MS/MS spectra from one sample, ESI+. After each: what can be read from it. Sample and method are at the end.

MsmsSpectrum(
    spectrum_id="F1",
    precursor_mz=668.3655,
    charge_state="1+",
    ions=[(601.6125, 3), (559.1255, 3), (402.2388, 9, "C22H32N3O4+"), (380.2193, 6, "C19H30N3O5+"), (330.2825, 3), (303.3175, 4), (292.9551, 3), (289.1544, 28, "C16H21N2O3+"), (267.1339, 5, "C13H19N2O4+"), (261.1600, 33, "C15H21N2O2+"), (233.1647, 6, "C14H21N2O+"), (219.1950, 9, "C12H27O3+"), (217.8001, 3), (211.1872, 3), (120.0813, 15, "C8H10N+"), (100.0761, 100, "C5H10NO+"), (86.0971, 9, "C5H12N+"), (74.9203, 3)]
)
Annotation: Likely formula C35H49N5O8 ([M+H]+, ion C35H50N5O8+). (p = 0.96). Eluted at 6.9 min.

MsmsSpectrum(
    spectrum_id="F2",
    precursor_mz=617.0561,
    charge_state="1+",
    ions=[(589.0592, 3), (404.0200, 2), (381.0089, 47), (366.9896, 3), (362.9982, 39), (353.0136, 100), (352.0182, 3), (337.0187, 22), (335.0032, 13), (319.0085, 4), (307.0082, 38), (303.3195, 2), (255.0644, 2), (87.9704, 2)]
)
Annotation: No confident match or formula. Eluted at 7.0 min.

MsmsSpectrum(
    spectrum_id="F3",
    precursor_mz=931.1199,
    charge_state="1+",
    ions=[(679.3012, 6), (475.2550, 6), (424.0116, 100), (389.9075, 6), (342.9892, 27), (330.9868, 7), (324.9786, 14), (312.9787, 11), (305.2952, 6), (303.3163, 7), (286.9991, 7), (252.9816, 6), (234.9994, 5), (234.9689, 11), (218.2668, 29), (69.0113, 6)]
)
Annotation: No annotation. Eluted at 7.1 min.

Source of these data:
Acquired on: Q Exactive HF
Preparation in this study: Mixture of known natural product standards analysed on a Q Exactive HF with DDA MS/MS or all-ion fragmentation.
Sample: material: mixture of known natural products; method: data dependent acquisition MS/MS (DDA), Q Exactive HF; run type: standard
Project: DDA MS/MS and AIF of a mixture of known Natural Products.
